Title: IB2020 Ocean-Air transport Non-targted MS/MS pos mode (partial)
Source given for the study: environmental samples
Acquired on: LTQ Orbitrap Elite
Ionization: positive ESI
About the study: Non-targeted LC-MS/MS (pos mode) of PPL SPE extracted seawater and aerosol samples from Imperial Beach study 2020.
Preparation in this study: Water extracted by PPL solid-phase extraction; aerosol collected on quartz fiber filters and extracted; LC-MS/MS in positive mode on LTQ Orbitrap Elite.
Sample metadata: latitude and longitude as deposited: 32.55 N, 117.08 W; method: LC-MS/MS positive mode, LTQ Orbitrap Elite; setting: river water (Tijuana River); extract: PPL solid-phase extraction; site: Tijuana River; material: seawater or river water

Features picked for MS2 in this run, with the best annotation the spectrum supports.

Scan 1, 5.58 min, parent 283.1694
89.059	2
97.064	3	C6H9O+
105.069	2	C8H9+
121.064	10	C8H9O+
123.080	6	C8H11O+
133.064	2	C9H9O+
135.080	2	C9H11O+
147.080	12	C10H11O+
149.096	3	C10H13O+
159.080	10	C11H11O+
161.096	7	C11H13O+
162.104	2
163.075	2	C10H11O2+
171.080	7	C12H11O+
173.096	11	C12H13O+
175.111	4	C12H15O+
187.111	6	C13H15O+ (C6H8O lost)
199.111	3	C14H15O+ (C5H8O lost)
201.127	4	C14H17O+ (C5H6O lost)
209.096	6	C15H13O+ (C4H10O lost)
211.111	12	C15H15O+ (C4H8O lost)
223.112	5
225.127	4	C16H17O+ (C3H6O lost)
237.127	3	C17H17O+ (C2H6O lost)
239.143	4	C17H19O+ (C2H4O lost)
265.158	35	C19H21O+ (H2O lost)
266.161	4
283.169	100	precursor
The ion is C19H23O2+. Class: Steroids and steroid derivatives.
Possible structures for C19H22O2 [M+H]+ (probability): CC12C=CC(=O)C=C1CCC1=C2CCC2(C)C(=O)CCC12 30%; not listed 70%

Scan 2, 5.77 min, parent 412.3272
59.049	61	C3H7O+
79.890	3
84.963	4
103.038	4
103.075	7	C5H11O2+
115.075	6	C6H11O2+
117.090	100	C6H13O2+
117.989	4
131.070	17	C6H11O3+
135.101	4	C6H15O3+
141.146	4
175.132	29	C9H19O3+
185.897	4
189.053	4
200.814	4
233.173	12
273.907	4
328.812	4
367.266	10
373.187	5
391.387	4
407.996	6
Ion C20H46NO7+, likely [M+NH4]+ of C20H42O7; structure open. Class: Organooxygen compounds.
Possible structures for C20H42O7 [M+NH4]+ (probability): CCOC(C)COC(C)COC(C)COC(C)COC(C)COC(C)CO 24%; CCOCC(C)OCC(C)OCC(C)OCC(C)OCC(C)OCC(C)O 20%; not listed 56%

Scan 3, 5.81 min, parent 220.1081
87.044	10	C4H7O2+
118.065	1	C8H8N+
132.080	1	C9H10N+ (C2H4N2O2 lost)
134.071	3	C7H8N3+ (C4H6O2 lost)
160.075	1	C10H10NO+ (CH4N2O lost)
162.091	1	C10H12NO+ (CH2N2O lost)
215.049	1
220.108	100	precursor
Ion C11H14N3O2+, likely [M+H]+ of C11H13N3O2; structure open.

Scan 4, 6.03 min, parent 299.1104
211.057	6	C8H12NaO5+ (C4H8O2 lost)
225.072	3	C9H14NaO5+ (C3H6O2 lost)
254.209	1
271.078	4	C10H16NaO7+ (C2H4 lost)
281.154	1
287.997	1
299.108	100	precursor
[M+Na]+ of C12H20O7: Triethyl citrate, CCOC(=O)CC(O)(CC(=O)OCC)C(=O)OCC. Class: Carboxylic acids and derivatives.
Possible structures for C12H20O7 [M+Na]+ (probability): Triethyl citrate, CCOC(=O)CC(O)(CC(=O)OCC)C(=O)OCC 92%; not listed 8%

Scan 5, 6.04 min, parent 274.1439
86.096	3	C5H12N+
112.075	2	C6H10NO+
123.043	2	C7H7O2+
147.043	6	C9H7O2+
148.047	8
151.098	1
152.106	3	C9H14NO+
153.018	8
154.021	7
161.059	1
171.028	1
172.031	1
189.054	34	C11H9O3+ (C5H11N lost)
214.086	1
216.055	1
228.101	1
228.138	1
242.081	1
242.118	1
246.113	1
256.096	1
256.141	4
256.228	1
257.058	2
274.143	100	precursor
The ion is C16H20NO3+.

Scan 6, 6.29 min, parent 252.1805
59.049	2
89.059	3
101.096	3
103.075	8	C5H11O2+
107.069	4
117.054	100	C5H9O3+
179.091	12	C7H15O5+ (C4H11N lost)
220.131	3
234.150	4
235.153	5	C11H23O5+ (NH3 lost)
The ion is C11H26NO5+. Class: Carboxylic acids and derivatives.

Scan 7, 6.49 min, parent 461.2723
389.214	2	C17H34NaO8+ (C4H8O lost)
389.251	26	C20H37O7+ (CH5NaO2 lost)
390.254	6
461.272	100	precursor
Ion C21H42NaO9+, likely [M+Na]+ of C21H42O9; structure open.
Possible structures for C21H42O9 [M+Na]+ (probability): CCCCCCOCCOCCOCCOCCOCCOCCOCCC(=O)O 47%; CC(O)COC(C)COC(C)COC(C)COC(C)COC(C)COCCC(=O)O 6%; CC(O)COC(C)COC(C)COC(C)COC(C)COC(C)COC(C)C(=O)O (in silico) 3%; not listed 44%

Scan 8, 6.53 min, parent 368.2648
83.085	3
89.059	13	C4H9O2+
95.085	4	C7H11+
101.059	5	C5H9O2+
101.096	6	C6H13O+
103.075	8	C5H11O2+
109.101	3
117.054	100	C5H9O3+
118.057	6
133.085	8	C6H13O3+
145.122	14	C8H17O2+
151.111	3
161.080	10	C7H13O4+
189.147	4	C10H21O3+
267.142	6	C11H23O7+
305.153	3
309.075	3
309.149	4
322.142	3
323.164	5
323.202	5
337.144	4
350.138	5
350.175	5
351.163	10
351.199	8
351.231	3
368.264	25	precursor
Ion C17H38NO7+, likely [M+NH4]+ of C17H34O7; structure open.
Possible structures for C17H34O7 [M+NH4]+ (probability): CCCCOCCOCCOCCOCCOCCC(=O)OCC 32%; CCCCCCOCCOCCOCCOCCOCC(=O)OC 20%; not listed 48%

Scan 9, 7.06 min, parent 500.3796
59.049	60	C3H7O+
73.064	17	C4H9O+
115.075	6	C6H11O2+
115.859	5
117.054	16	C5H9O3+
117.090	100	C6H13O2+
131.070	76	C6H11O3+
145.085	28	C7H13O3+
175.095	6
175.132	28	C9H19O3+
194.117	41	C11H16NO2+
233.116	9	C14H17O3+
233.172	8
317.185	21
372.276	6
375.190	15
482.264	6
The ion is C24H54NO9+.

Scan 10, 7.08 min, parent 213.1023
94.065	64	C6H8N+ (piece *Nc1ccccc1)
120.044	2
185.095	2
213.102	100	precursor
[M+H]+ of C13H12N2O: 1,3-Diphenylurea, O=C(Nc1ccccc1)Nc1ccccc1. Class: Benzene and substituted derivatives.
Possible structures for C13H12N2O [M+H]+ (probability): 1,3-Diphenylurea, O=C(Nc1ccccc1)Nc1ccccc1 97%; not listed 3%

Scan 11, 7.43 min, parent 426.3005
90.053	20
90.058	4
99.042	4
159.114	2
172.096	13	C8H14NO3+
185.130	3
187.109	2
199.148	4	C15H19+
209.132	5	C16H17+
211.146	3
213.163	11	C16H21+
223.145	3
225.162	3
227.143	5	C16H19O+
227.178	8	C17H23+
239.179	3
241.194	8	C18H25+
293.224	4	C22H29+
295.240	10	C22H31+
309.255	7
319.241	26	C24H31+
320.246	5
337.251	91	C24H33O+ (C3H7NO2 lost)
338.255	16
366.278	2
408.287	3
426.300	100	precursor
The ion is C27H40NO3+. Class: Steroids and steroid derivatives.

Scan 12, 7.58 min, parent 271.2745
240.231	100	C15H30NO+ (CH5N lost)
241.235	13
254.247	14	C16H32NO+ (NH3 lost)
271.273	38	precursor
Ion C16H35N2O+, likely [M+H]+ of C16H34N2O; structure open.
Possible structures for C16H34N2O [M+H]+ (probability): N-[3-(methylamino)propyl]dodecanamide, CCCCCCCCCCCC(=O)NCCCNC 30%; N-(3-aminopropyl)-N-methyldodecanamide, CCCCCCCCCCCC(=O)N(C)CCCN 7%; not listed 63%

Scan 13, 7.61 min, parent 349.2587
57.033	100	C3H5O+
59.049	46	C3H7O+
69.070	23	C5H9+
81.069	37	C6H9+
95.085	26	C7H11+
99.080	58	C6H11O+
107.085	26	C8H11+
115.075	66	C6H11O2+
117.089	24
121.101	43	C9H13+
123.116	23	C9H15+
133.100	26	C10H13+
157.122	78	C9H17O2+
165.090	23	C10H13O2+
177.090	22	C11H13O2+
205.122	23
257.189	54
271.167	26
285.186	44
289.178	34
303.172	25
303.194	28
317.173	36
321.147	23
331.132	26
331.170	83
331.192	32
331.226	42
The ion is C18H37O6+.

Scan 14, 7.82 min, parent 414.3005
76.039	12	C2H6NO2+
121.101	6	C9H13+
135.116	9	C10H15+
147.116	7	C11H15+
149.132	9	C11H17+
158.080	26	C7H12NO3+
161.132	14	C12H17+
163.147	6	C12H19+
175.147	12	C13H19+
177.127	7	C12H17O+
187.148	6	C14H19+
189.163	8	C14H21+
201.163	22	C15H21+
203.178	7	C15H23+
211.147	8	C16H19+
215.178	22	C16H23+
229.158	8	C16H21O+
229.193	6
238.143	9	C13H20NO3+
243.210	10	C18H27+
252.158	8	C14H22NO3+
257.189	5	C18H25O+
297.256	5	C22H33+
304.191	5
306.206	5
321.256	43	C24H33+ (C2H7NO3 lost)
339.267	75	C24H35O+ (C2H5NO2 lost)
414.299	100	precursor
The ion is C26H40NO3+. Class: Steroids and steroid derivatives.

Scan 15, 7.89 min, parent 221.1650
85.101	1	C6H13+
94.065	28	C6H8N+
102.127	2	C6H16N+
109.064	1
119.085	1
137.070	33	C7H9N2O+ (C6H12 lost)
147.080	1
147.116	1
161.096	2	C11H13O+ (C2H8N2 lost)
161.132	2	C12H17+ (CH4N2O lost)
175.147	1
193.064	1
193.100	1
193.158	2
197.038	1
198.045	1
201.032	1
203.142	1
206.108	1
211.057	1
211.075	1
215.049	2
221.165	100	precursor
Ion C13H21N2O+, likely [M+H]+ of C13H20N2O; structure open.

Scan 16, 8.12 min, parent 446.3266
73.065	21	C4H9O+
90.055	42	C3H8NO2+
91.054	21	C7H7+
95.085	12	C7H11+
121.101	12	C9H13+
123.116	12	C9H15+
131.070	99	C6H11O3+
132.065	100	C5H10NO3+
134.027	13
135.117	12	C10H15+
144.080	19	C10H10N+
172.096	13	C8H14NO3+
173.132	11	C13H17+
199.132	51	C11H19O3+
201.163	16	C15H21+
215.179	15	C16H23+
257.107	16
258.111	30
271.123	34
272.125	31
315.131	13
321.257	47	C24H33+
327.252	50	C19H35O4+
339.267	79	C24H35O+
428.198	27
428.241	16
428.283	11
428.320	56
The ion is C27H44NO4+. Class: Steroids and steroid derivatives.

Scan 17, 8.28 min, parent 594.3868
86.059	17	C4H8NO+
86.096	7	C5H12N+
114.054	57	C5H8NO2+
142.086	2
157.097	14	C7H13N2O2+
175.107	9	C7H15N2O3+
182.117	3
194.117	53	C11H16NO2+
199.142	4
212.128	7	C11H18NO3+
255.170	3
271.163	14	C13H23N2O4+
279.206	2
283.165	3
340.222	17	C17H30N3O4+
368.216	8	C18H30N3O5+
368.254	11	C19H34N3O4+
396.248	4	C20H34N3O5+
439.290	3
453.305	100	C23H41N4O5+
481.300	43	C24H41N4O6+
522.315	2
550.391	5
Ion C30H52N5O7+, likely [M+H]+ of C30H51N5O7; structure open. Class: Peptidomimetics.
Possible structures for C30H51N5O7 [M+H]+ (probability): Destruxin B, CCC(C)C1N=C(O)C2CCCN2C(=O)C(CC(C)C)OC(=O)CCN=C(O)C(C)N(C)C(=O)C(C(C)C)N(C)C1=O 30%; Bursaphelocide-B, CCC(C)C1N=C(O)C2CCCN2C(=O)C(C(C)CC)OC(=O)CCN=C(O)C(C)N(C)C(=O)C(C(C)C)N(C)C1=O 5%; CCC(C)C1OC(=O)CCNC(=O)C(C)N(C)C(=O)C(C(C)C)N(C)C(=O)C(CC(C)C)NC(=O)C2CCCN2C1=O 3%; not listed 62%

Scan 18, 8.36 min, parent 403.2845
95.085	9	C7H11+
121.101	9	C9H13+
123.117	7	C9H15+
147.117	7	C11H15+
157.101	6	C12H13+
159.117	7	C12H15+
163.112	6	C11H15O+
175.111	9	C12H15O+
199.149	7
207.137	8	C13H19O2+
209.133	6
225.165	6
227.143	18	C16H19O+
235.149	6
253.159	14
259.168	12	C17H23O2+
285.185	12
307.243	7
311.202	8
317.226	29	C24H29+ (CH10O4 lost)
325.216	9
335.236	100	C24H31O+ (CH8O3 lost)
343.226	6	C22H31O3+ (C3H8O lost)
353.247	92	C24H33O2+ (CH6O2 lost)
367.263	52
371.258	33
385.235	11
385.275	44
The ion is C25H39O4+. Class: Steroids and steroid derivatives.
Possible structures (probability): COC(=O)CCC(C)C1CCC2C3C(=O)CC4CC(O)CCC4(C)C3CC(O)C12C as [M+H-H2O]+ 30%; COC(=O)CCC(C)C1CCC2C3C(=O)CC4CC(O)CCC4(C)C3C=CC12C as [M+H]+ (in silico) 3%; not listed 67%

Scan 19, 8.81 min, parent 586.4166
64.924	6
67.977	5
69.927	5
73.064	41	C4H9O+
76.006	5
88.868	6
131.070	25	C6H11O3+
145.085	100	C7H13O3+
222.222	5
259.983	6
341.981	5
454.932	6
Ion C28H60NO11+, likely [M+NH4]+ of C28H56O11; structure open.
Possible structures for C28H56O11 [M+NH4]+ (probability): CCCCCCCOCCOCCOCCOCCOCCOCCOCCOCCOCCC(=O)OCC 30%; not listed 70%

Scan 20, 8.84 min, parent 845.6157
209.132	2
213.163	2
227.143	3
227.181	2
242.281	9
259.169	3
261.184	2
319.241	4	C24H31+
337.251	11	C24H33O+
369.277	100	C25H37O2+
387.288	21	C25H39O3+
The ion is C50H85O10+. Class: Steroids and steroid derivatives.
Possible structures for C25H42O5 [2M+H]+ (probability): Cholic Acid, Methyl Ester, COC(=O)CCC(C)C1CCC2C3C(O)CC4CC(O)CCC4(C)C3CC(O)C12C 30%; not listed 70%

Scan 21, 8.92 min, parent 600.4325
59.049	4	C3H7O+
89.059	11	C4H9O2+
101.059	100	C5H9O2+
117.054	2
117.090	4	C6H13O2+
125.096	3
133.086	9	C6H13O3+
145.085	3
157.122	4
163.148	10	C12H19+
177.113	3
181.158	8	C12H21O+
213.184	3
225.184	7	C14H25O2+
Ion C29H62NO11+, likely [M+NH4]+ of C29H58O11; structure open.
Possible structures for C29H58O11 [M+NH4]+ (probability): COC(=O)CCCCCCCCCCCOCCOCCOCCOCCOCCOCCOCCOCCO (in silico) 13%; not listed 87%

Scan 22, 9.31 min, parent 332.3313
58.065	1	C3H8N+
91.054	7	C7H7+
92.057	1
240.268	12	C16H34N+ (C7H8 lost)
241.271	2
332.330	100	precursor
The ion is C23H42N+. Class: Benzene and substituted derivatives.
